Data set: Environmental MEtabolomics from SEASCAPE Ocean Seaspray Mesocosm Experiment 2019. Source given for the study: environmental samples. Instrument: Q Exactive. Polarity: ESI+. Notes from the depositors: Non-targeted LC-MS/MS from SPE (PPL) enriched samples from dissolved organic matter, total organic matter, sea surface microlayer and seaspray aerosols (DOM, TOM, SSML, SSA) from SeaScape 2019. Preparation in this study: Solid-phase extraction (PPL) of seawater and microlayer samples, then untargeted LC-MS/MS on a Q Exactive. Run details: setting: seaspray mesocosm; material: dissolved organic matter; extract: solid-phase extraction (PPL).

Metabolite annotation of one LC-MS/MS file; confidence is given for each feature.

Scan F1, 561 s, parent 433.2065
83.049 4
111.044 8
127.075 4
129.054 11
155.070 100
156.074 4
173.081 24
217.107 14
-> Main product ions: 217.107 C10H17O5+, 173.081 C8H13O4+, 155.070 C8H11O3+. The ion is C20H33O10+. Class: Carboxylic acids and derivatives.

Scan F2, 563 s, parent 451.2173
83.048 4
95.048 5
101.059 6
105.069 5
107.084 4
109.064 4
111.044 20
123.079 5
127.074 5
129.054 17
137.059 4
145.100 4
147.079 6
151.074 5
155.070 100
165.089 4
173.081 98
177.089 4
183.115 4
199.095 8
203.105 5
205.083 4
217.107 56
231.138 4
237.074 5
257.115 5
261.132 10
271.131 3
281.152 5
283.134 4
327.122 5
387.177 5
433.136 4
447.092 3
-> Main product ions: 173.081 C8H13O4+, 155.070 C8H11O3+. Likely formula C20H34O11 ([M+H]+, ion C20H35O11+). Class: Carboxylic acids and derivatives.
Candidates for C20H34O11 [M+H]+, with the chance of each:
- 8% O=C(O)CCCCC(=O)OCCOCCOC(=O)CCCCC(=O)OCCOCCO (in silico)
- 6% O=C(CCCCC(=O)OCCOCCOC(=O)CCCCC(=O)OCCO)OCCO (in silico)
- 86% none of these

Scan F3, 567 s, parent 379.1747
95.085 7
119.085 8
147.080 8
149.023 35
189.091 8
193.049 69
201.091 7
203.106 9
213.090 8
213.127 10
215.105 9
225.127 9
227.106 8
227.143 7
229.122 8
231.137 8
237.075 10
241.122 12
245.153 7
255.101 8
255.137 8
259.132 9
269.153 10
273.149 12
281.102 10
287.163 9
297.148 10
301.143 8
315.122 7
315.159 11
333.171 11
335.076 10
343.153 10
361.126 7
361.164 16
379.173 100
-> Fragments: 361.164 C20H25O6+, 193.049 C10H9O4+, 149.023 C8H5O3+. Likely formula C20H26O7 ([M+H]+, ion C20H27O7+).

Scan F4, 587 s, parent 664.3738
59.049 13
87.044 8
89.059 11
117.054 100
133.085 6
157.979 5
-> Fragments: 133.085 C6H13O3+, 117.054 C5H9O3+, 89.059 C4H9O2+, 87.044 C4H7O2+, 59.049 C3H7O+. Likely formula C28H54O16 ([M+NH4]+, ion C28H58NO16+). Class: Carboxylic acids and derivatives.
Candidates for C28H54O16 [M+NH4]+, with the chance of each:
- 48% COC(=O)COCCOCCOCCOCCOCCOCCOCCOCCOCCOCCOCCOCC(=O)OC
- 24% O=C(O)CCOCCOCCOCCOCCOCCOCCOCCOCCOCCOCCOCCOCCC(=O)O
- 4% COC(=O)CCOCCOCCOCCOCCOCCOCCOCCOCCOCCOCCOCCOCC(=O)O
- 24% none of these

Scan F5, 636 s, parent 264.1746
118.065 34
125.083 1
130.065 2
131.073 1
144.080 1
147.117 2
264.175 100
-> Fragments: 147.117 C11H15+, 130.065 C9H8N+, 118.065 C8H8N+. The ion is C19H22N+.
Candidates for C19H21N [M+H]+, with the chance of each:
- 18% 3-(5-phenylpentyl)-1H-indole, c1ccc(CCCCCc2c[nH]c3ccccc23)cc1
- 82% none of these

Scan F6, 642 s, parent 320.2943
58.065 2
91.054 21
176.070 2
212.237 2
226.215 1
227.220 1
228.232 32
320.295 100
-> Fragments: 228.232 C14H30NO+, 212.237 C14H30N+, 91.054 C7H7+, 58.065 C3H8N+. Likely formula C21H38NO ([M]+, ion C21H38NO+). Class: Benzene and substituted derivatives.
Candidates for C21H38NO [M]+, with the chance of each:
- 48% benzyl-(12-hydroxydodecyl)-dimethylazanium, C[N+](C)(CCCCCCCCCCCCO)Cc1ccccc1
- 12% benzyl-(2-hydroxydodecyl)-dimethylazanium, CCCCCCCCCCC(O)C[N+](C)(C)Cc1ccccc1
- 10% benzyl-(11-hydroxydodecyl)-dimethylazanium, CC(O)CCCCCCCCCC[N+](C)(C)Cc1ccccc1
- 30% none of these

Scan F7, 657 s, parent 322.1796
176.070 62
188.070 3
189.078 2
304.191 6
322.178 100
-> Fragment formulas: 188.070 C11H10NO2+, 176.070 C10H10NO2+. Tentative composition C21H24NO2+.

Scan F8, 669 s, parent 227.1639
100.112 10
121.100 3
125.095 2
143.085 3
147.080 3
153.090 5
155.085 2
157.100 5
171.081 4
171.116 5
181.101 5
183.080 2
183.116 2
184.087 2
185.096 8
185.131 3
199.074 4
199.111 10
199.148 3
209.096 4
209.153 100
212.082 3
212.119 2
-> Assigned ions: 209.153 C13H21O2+, 157.100 C12H13+, 153.090 C9H13O2+. Likely formula C13H22O3 ([M+H]+, ion C13H23O3+).

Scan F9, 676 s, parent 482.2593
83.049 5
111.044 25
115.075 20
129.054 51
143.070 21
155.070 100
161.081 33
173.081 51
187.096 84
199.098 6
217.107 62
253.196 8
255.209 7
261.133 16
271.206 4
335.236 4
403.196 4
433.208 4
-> Peaks explained: 217.107 C10H17O5+, 187.096 C9H15O4+, 155.070 C8H11O3+. Likely formula C21H36O11 ([M+NH4]+, ion C21H40NO11+).

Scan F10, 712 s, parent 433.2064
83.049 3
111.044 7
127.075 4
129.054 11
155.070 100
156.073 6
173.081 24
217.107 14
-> Main product ions: 217.107 C10H17O5+, 173.081 C8H13O4+, 155.070 C8H11O3+, 129.054 C6H9O3+. The ion is C20H33O10+. Class: Carboxylic acids and derivatives.

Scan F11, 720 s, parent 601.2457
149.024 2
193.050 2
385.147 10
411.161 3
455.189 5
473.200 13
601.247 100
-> Assigned ions: 473.200 C20H34NaO11+, 455.189 C20H32NaO10+, 385.147 C16H26NaO9+. Likely formula C26H42O14 ([M+Na]+, ion C26H42NaO14+). Class: Carboxylic acids and derivatives.
Candidates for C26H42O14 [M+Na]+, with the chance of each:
- 15% O=C(O)CCCCC(=O)OCCOCCOC(=O)CCCCC(=O)OCCOCCOC(=O)CCCCC(=O)O (in silico)
- 85% none of these

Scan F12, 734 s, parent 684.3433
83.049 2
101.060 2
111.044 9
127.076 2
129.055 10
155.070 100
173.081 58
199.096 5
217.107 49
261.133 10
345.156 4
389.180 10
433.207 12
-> Assigned ions: 433.207 C20H33O10+, 217.107 C10H17O5+, 173.081 C8H13O4+, 155.070 C8H11O3+. Likely formula C30H50O16 ([M+NH4]+, ion C30H54NO16+). Class: Carboxylic acids and derivatives.

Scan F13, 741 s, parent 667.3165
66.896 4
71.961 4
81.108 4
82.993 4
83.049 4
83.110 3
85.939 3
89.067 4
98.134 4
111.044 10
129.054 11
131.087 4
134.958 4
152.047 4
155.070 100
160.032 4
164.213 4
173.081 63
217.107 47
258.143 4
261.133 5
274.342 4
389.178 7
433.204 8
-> Main product ions: 217.107 C10H17O5+, 173.081 C8H13O4+, 155.070 C8H11O3+. Likely formula C30H50O16 ([M+H]+, ion C30H51O16+). Class: Carboxylic acids and derivatives.

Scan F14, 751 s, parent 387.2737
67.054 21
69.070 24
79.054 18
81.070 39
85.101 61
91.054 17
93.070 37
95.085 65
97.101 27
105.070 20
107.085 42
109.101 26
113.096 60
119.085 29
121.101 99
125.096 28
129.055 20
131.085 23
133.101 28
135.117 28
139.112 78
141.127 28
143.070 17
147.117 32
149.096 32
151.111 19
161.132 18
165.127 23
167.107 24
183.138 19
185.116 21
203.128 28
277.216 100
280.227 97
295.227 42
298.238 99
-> Fragments: 277.216 C18H29O2+, 139.112 C9H15O+, 121.101 C9H13+, 113.096 C7H13O+, 95.085 C7H11+, 85.101 C6H13+. The ion is C21H39O6+.

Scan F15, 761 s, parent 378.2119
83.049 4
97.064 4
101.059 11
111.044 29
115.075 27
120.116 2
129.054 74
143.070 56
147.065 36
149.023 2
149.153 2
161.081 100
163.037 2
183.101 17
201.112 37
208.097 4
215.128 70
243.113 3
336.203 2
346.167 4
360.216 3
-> Main product ions: 215.128 C11H19O4+, 161.081 C7H13O4+, 129.054 C6H9O3+. Likely formula C17H28O8 ([M+NH4]+, ion C17H32NO8+). Class: Carboxylic acids and derivatives.
Candidates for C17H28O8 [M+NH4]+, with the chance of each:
- 7% COC(=O)CCCCC(=O)OCCCCOC(=O)CCCCC(=O)O (in silico)
- 4% O=C(O)CCCCCC(=O)OCCCCOC(=O)CCCCC(=O)O (in silico)
- 89% none of these

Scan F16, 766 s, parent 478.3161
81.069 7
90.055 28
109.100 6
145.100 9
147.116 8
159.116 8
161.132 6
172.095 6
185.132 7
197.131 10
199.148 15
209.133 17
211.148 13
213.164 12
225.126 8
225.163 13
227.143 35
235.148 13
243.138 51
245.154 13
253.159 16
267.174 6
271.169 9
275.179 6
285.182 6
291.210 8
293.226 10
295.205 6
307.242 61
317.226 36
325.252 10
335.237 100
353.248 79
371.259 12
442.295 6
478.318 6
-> Main product ions: 353.248 C24H33O2+, 335.237 C24H31O+, 243.138 C16H19O2+. Likely formula C27H43NO6 ([M+H]+, ion C27H44NO6+). Class: Steroids and steroid derivatives.
Candidates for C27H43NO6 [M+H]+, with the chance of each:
- 12% CC(NC(=O)CCC(C)C1CCC2C3C(O)CC4CC(O)CCC4(C)C3CC(=O)C12C)C(=O)O (in silico)
- 88% none of these

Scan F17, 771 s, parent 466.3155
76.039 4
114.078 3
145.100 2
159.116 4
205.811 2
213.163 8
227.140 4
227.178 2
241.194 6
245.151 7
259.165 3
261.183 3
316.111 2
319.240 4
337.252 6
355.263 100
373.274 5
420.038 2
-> Fragment formulas: 355.263 C24H35O2+, 337.252 C24H33O+, 213.163 C16H21+. The ion is C26H44NO6+. Class: Steroids and steroid derivatives.

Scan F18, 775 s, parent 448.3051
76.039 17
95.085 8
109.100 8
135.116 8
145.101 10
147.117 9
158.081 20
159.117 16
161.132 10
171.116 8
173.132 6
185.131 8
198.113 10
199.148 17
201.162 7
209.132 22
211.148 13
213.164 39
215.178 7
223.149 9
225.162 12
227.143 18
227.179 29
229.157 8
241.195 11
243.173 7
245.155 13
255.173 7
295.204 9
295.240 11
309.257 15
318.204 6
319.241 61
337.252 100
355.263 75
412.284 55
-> Assigned ions: 412.284 C26H38NO3+, 355.263 C24H35O2+, 337.252 C24H33O+, 319.241 C24H31+. The ion is C26H42NO5+. Class: Steroids and steroid derivatives.
